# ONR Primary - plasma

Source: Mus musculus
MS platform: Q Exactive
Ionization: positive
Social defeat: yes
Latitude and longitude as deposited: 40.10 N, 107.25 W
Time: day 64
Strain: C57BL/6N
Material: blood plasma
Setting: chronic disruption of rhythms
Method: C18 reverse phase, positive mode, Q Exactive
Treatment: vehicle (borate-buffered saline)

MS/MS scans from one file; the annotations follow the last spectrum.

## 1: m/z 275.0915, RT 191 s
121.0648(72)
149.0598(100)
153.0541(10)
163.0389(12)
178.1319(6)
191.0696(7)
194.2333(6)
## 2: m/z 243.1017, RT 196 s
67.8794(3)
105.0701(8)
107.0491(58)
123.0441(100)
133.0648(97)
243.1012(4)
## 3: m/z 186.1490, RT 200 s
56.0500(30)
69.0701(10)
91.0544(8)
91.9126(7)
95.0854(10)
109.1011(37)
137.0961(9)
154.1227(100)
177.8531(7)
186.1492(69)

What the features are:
1 (275.0915): Likely formula C15H14O5 ([M+H]+, ion C15H15O5+).
Peak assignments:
  191.0696 = C11H11O3+ (C4H4O2 lost)
  163.0389 = C9H7O3+ (C6H8O2 lost)
  153.0541 = C8H9O3+ (C7H6O2 lost)
  149.0598 = C9H9O2+ (C6H6O3 lost)
  121.0648 = C8H9O+ (C7H6O4 lost)
Possible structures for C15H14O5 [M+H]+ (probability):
  6'-Hydroxy-O-desmethylangolensin, CC(C(=O)c1c(O)cc(O)cc1O)c1ccc(O)cc1, p=0.39
  phloretin, O=C(CCc1ccc(O)cc1)c1c(O)cc(O)cc1O, p=0.07
  5'-Hydroxy-O-desmethylangolensin, CC(C(=O)c1cc(O)c(O)cc1O)c1ccc(O)cc1, p=0.07
  3'-Hydroxy-O-desmethylangolensin, CC(C(=O)c1ccc(O)c(O)c1O)c1ccc(O)cc1, p=0.03
  other, p=0.44
2 (243.1017): The ion is C15H15O3+. Class: Isoflavonoids.
Peak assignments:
  243.1012 = C15H15O3+ (precursor)
  133.0648 = C9H9O+ (C6H6O2 lost)
  123.0441 = C7H7O2+ (C8H8O lost)
  107.0491 = C7H7O+ (C8H8O2 lost)
  105.0701 = C8H9+ (C7H6O3 lost)
3 (186.1490): Likely formula C10H19NO2 ([M+H]+, ion C10H20NO2+).
Peak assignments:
  186.1492 = C10H20NO2+ (precursor)
  154.1227 = C9H16NO+ (CH4O lost)
  137.0961 = C9H13O+ (CH7NO lost)
  109.1011 = C8H13+ (C2H7NO2 lost)
  95.0854 = C7H11+ (C3H9NO2 lost)
  91.0544 = C7H7+ (C3H13NO2 lost)
  69.0701 = C5H9+ (C5H11NO2 lost)
  56.0500 = C3H6N+ (C7H14O2 lost)
Possible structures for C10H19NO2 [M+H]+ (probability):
  methyl 2-[1-(aminomethyl)cyclohexyl]acetate, COC(=O)CC1(CN)CCCCC1, p=0.50
  other, p=0.50
